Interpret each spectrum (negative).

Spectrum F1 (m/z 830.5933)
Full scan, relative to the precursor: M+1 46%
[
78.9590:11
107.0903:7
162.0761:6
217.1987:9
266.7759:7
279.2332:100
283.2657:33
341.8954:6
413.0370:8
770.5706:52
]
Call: Lipid: PC 18:0_18:2 (C44H84NO8P, [M+HCOO]-). Chain lengths come from the fragments; sn-positions and double-bond positions are open. RT = 0.6 min Energy setting: 28.
Annotated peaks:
  770.5706: C43H81NO8P- loss of C2H4O2
  283.2657: C18H35O2-
  279.2332: C18H31O2-
  78.9590: O3P-

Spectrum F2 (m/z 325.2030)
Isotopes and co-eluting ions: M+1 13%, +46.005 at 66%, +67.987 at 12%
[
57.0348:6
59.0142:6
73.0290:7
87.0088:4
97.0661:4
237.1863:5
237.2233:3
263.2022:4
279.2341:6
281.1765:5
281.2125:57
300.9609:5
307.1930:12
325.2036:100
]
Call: C18H29O5-; most likely C18H30O5 as [M-H]-. No structure assigned. Estimated probability 0.88. RT = 1.8 min Energy setting: 28.
Annotated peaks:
  325.2036: C18H29O5- (precursor)
  307.1930: C18H27O4- loss of H2O
  281.2125: C17H29O3- loss of CO2
  281.1765: C16H25O4- loss of C2H4O
  263.2022: C17H27O2- loss of CH2O3
  237.2233: C16H29O- loss of C2O4
  237.1863: C15H25O2- loss of C3H4O3
  97.0661: C6H9O-
  87.0088: C3H3O3-
  73.0290: C3H5O2-
  59.0142: C2H3O2-
  57.0348: C3H5O-

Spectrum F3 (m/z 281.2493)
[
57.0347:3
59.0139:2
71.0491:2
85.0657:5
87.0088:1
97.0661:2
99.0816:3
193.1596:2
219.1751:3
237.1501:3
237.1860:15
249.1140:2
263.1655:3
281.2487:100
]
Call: Ion formula C18H33O2-; adduct and structure open. Estimated probability 0.96. RT = 1.8 min Energy setting: 28.
Annotated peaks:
  281.2487: C18H33O2- (precursor)
  237.1860: C15H25O2- loss of C3H8
  219.1751: C15H23O- loss of C3H10O
  193.1596: C13H21O- loss of C5H12O
  99.0816: C6H11O-
  97.0661: C6H9O-
  85.0657: C5H9O-
  59.0139: C2H3O2-
  57.0347: C3H5O-

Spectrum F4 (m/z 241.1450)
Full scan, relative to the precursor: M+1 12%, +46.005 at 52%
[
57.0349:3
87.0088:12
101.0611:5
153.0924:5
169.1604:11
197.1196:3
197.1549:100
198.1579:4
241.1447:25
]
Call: C13H21O4-; most likely C13H22O4 as [M-H]-. No structure assigned. Estimated probability 0.97. RT = 1.9 min Energy setting: 28.
Annotated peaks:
  241.1447: C13H21O4- (precursor)
  197.1549: C12H21O2- loss of CO2
  169.1604: C11H21O- loss of C2O3
  153.0924: C9H13O2- loss of C4H8O2
  101.0611: C5H9O2-
  87.0088: C3H3O3-

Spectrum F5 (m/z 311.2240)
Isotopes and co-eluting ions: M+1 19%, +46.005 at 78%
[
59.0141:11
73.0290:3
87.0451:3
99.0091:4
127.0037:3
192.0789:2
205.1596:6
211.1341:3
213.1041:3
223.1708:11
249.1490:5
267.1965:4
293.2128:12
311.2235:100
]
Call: Ion formula C18H31O4-; adduct and structure open. Estimated probability 0.99. RT = 2.0 min Energy setting: 28.
Annotated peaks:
  311.2235: C18H31O4- (precursor)
  293.2128: C18H29O3- loss of H2O
  267.1965: C16H27O3- loss of C2H4O
  249.1490: C15H21O3- loss of C3H10O
  223.1708: C14H23O2- loss of C4H8O2
  211.1341: C12H19O3-
  205.1596: C14H21O-
  127.0037: C5H3O4-
  99.0091: C4H3O3-
  87.0451: C4H7O2-
  73.0290: C3H5O2-
  59.0141: C2H3O2-

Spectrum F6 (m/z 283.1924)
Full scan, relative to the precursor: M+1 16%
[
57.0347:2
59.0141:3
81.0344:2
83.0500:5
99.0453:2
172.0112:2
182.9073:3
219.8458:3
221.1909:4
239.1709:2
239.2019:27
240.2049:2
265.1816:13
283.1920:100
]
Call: Ion formula C16H27O4-; adduct and structure open. Estimated probability 1.00. RT = 2.1 min Energy setting: 28.
Annotated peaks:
  283.1920: C16H27O4- (precursor)
  265.1816: C16H25O3- loss of H2O
  239.2019: C15H27O2- loss of CO2
  221.1909: C15H25O- loss of CH2O3
  99.0453: C5H7O2-
  83.0500: C5H7O-
  81.0344: C5H5O-
  59.0141: C2H3O2-
  57.0347: C3H5O-

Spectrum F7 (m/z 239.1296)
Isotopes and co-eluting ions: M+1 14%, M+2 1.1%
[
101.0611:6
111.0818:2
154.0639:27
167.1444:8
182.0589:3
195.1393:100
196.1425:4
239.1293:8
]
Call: Ion formula C13H19O4-; adduct and structure open. Estimated probability 0.99. RT = 2.4 min Energy setting: 28.
Annotated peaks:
  239.1293: C13H19O4- (precursor)
  195.1393: C12H19O2- loss of CO2
  167.1444: C11H19O- loss of C2O3
  154.0639: C8H10O3-•
  101.0611: C5H9O2-

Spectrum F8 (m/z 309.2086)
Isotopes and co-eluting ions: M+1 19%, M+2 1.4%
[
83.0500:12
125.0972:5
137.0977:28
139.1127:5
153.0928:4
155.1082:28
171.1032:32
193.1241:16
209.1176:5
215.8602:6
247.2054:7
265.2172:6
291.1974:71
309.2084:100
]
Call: Ion formula C18H29O4-; adduct and structure open. Class: Fatty Acyls. Estimated probability 1.00. RT = 2.9 min Energy setting: 28.
Annotated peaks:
  309.2084: C18H29O4- (precursor)
  291.1974: C18H27O3- loss of H2O
  265.2172: C17H29O2- loss of CO2
  193.1241: C12H17O2-
  171.1032: C9H15O3-
  155.1082: C9H15O2-
  153.0928: C9H13O2-
  139.1127: C9H15O-
  137.0977: C9H13O-
  125.0972: C8H13O-
  83.0500: C5H7O-

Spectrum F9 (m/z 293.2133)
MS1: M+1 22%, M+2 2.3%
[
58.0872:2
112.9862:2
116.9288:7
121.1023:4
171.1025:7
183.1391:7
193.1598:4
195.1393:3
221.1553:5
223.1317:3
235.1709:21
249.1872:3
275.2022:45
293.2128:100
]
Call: Ion formula C18H29O3-; adduct and structure open. Class: Fatty Acyls. Estimated probability 1.00. RT = 3.1 min Energy setting: 28.
Annotated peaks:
  293.2128: C18H29O3- (precursor)
  275.2022: C18H27O2- loss of H2O
  249.1872: C16H25O2- loss of C2H4O
  235.1709: C15H23O2- loss of C3H6O
  221.1553: C14H21O2- loss of C4H8O
  195.1393: C12H19O2- loss of C6H10O
  193.1598: C13H21O-
  183.1391: C11H19O2-
  171.1025: C9H15O3-
  121.1023: C9H13-

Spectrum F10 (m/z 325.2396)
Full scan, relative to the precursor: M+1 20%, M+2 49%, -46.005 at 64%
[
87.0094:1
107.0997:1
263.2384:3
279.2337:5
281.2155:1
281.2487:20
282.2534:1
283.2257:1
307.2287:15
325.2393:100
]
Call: Ion formula C19H33O4-; adduct and structure open. Estimated probability 0.99. RT = 3.3 min Energy setting: 28.
Annotated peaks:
  325.2393: C19H33O4- (precursor)
  307.2287: C19H31O3- loss of H2O
  281.2487: C18H33O2- loss of CO2
  279.2337: C18H31O2- loss of CH2O2
  263.2384: C18H31O- loss of CH2O3
  87.0094: C3H3O3-

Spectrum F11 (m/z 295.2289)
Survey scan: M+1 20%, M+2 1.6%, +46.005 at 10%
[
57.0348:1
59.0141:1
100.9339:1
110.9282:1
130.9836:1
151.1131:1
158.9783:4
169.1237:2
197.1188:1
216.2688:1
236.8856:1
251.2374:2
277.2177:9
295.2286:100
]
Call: Ion formula C18H31O3-; adduct and structure open. Class: Fatty Acyls. Estimated probability 1.00. RT = 3.3 min Energy setting: 28.
Annotated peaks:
  295.2286: C18H31O3- (precursor)
  277.2177: C18H29O2- loss of H2O
  197.1188: C11H17O3- loss of C7H14
  169.1237: C10H17O2-
  151.1131: C10H15O-
  59.0141: C2H3O2-
  57.0348: C3H5O-

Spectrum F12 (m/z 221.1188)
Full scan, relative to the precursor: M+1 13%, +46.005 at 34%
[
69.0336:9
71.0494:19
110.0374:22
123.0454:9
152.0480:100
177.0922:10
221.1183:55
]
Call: C13H17O3-; most likely C13H18O3 as [M-H]-. No structure assigned. Estimated probability 0.88. RT = 3.4 min Energy setting: 28.
Annotated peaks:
  221.1183: C13H17O3- (precursor)
  177.0922: C11H13O2- loss of C2H4O
  152.0480: C8H8O3-•
  123.0454: C7H7O2- loss of C6H10O
  110.0374: C6H6O2-•
  71.0494: C4H7O-

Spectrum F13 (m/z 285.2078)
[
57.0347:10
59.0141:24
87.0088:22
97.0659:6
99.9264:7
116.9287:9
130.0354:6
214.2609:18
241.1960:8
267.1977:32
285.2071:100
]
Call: Ion formula C16H29O4-; adduct and structure open. Estimated probability 0.97. RT = 3.7 min Energy setting: 28.
Annotated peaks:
  285.2071: C16H29O4- (precursor)
  267.1977: C16H27O3- loss of H2O
  97.0659: C6H9O-
  87.0088: C3H3O3-
  59.0141: C2H3O2-
  57.0347: C3H5O-

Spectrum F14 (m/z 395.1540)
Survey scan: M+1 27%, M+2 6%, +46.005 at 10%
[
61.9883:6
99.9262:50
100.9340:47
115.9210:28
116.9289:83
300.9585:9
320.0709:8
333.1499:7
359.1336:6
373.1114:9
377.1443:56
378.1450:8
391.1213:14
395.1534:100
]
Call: Unknown. RT = 3.8 min Energy setting: 28.

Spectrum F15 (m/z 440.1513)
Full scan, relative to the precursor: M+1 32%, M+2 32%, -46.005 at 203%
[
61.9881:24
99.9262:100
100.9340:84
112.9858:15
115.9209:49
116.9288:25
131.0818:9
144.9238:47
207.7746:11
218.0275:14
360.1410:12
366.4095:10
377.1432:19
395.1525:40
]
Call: No confident match or formula. RT = 3.8 min Energy setting: 28.

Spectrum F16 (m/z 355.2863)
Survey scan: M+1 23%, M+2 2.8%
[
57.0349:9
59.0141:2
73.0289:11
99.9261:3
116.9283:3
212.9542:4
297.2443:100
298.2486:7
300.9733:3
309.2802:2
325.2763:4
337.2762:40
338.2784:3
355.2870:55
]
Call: Ion formula C21H39O4-; adduct and structure open. Estimated probability 1.00. RT = 3.8 min Energy setting: 28.
Annotated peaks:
  355.2870: C21H39O4- (precursor)
  337.2762: C21H37O3- loss of H2O
  297.2443: C18H33O3- loss of C3H6O
  73.0289: C3H5O2-
  57.0349: C3H5O-

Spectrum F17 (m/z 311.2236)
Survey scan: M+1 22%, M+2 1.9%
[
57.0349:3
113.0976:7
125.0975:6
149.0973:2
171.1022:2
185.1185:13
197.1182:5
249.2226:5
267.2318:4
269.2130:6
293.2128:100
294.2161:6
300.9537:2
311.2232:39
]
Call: C18H31O4-; most likely C18H32O4 as [M-H]-. No structure assigned. Class: Fatty Acyls. Estimated probability 0.99. RT = 3.9 min Energy setting: 28.
Annotated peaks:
  311.2232: C18H31O4- (precursor)
  293.2128: C18H29O3- loss of H2O
  269.2130: C16H29O3- loss of C2H2O
  249.2226: C17H29O- loss of CH2O3
  197.1182: C11H17O3-
  185.1185: C10H17O3-
  125.0975: C8H13O-
  113.0976: C7H13O-

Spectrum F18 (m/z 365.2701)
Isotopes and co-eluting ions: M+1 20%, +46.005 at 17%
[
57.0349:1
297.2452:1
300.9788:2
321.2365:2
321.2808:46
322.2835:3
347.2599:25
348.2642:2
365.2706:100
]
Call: Ion formula C22H37O4-; adduct and structure open. Estimated probability 1.00. RT = 4.2 min Energy setting: 28.
Annotated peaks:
  365.2706: C22H37O4- (precursor)
  347.2599: C22H35O3- loss of H2O
  321.2808: C21H37O2- loss of CO2

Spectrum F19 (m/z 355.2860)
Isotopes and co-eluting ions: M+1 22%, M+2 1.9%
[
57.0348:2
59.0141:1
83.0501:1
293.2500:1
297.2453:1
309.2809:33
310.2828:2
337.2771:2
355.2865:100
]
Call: Ion formula C21H39O4-; adduct and structure open. Estimated probability 1.00. RT = 4.2 min Energy setting: 28.
Annotated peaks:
  355.2865: C21H39O4- (precursor)
  309.2809: C20H37O2- loss of CH2O2
  57.0348: C3H5O-

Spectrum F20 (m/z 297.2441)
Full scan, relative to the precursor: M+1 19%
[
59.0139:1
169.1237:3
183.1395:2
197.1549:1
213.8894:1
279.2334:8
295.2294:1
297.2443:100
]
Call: Ion formula C18H33O3-; adduct and structure open. Class: Fatty Acyls. Estimated probability 1.00. RT = 4.3 min Energy setting: 28.
Annotated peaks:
  297.2443: C18H33O3- (precursor)
  279.2334: C18H31O2- loss of H2O
  197.1549: C12H21O2-
  183.1395: C11H19O2-
  169.1237: C10H17O2-
  59.0139: C2H3O2-

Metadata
Organism: Mus musculus
Mass spectrometer: Thermo Q Exactive HF hybrid Orbitrap
Medium: standard chow diet
Material: liver
Project: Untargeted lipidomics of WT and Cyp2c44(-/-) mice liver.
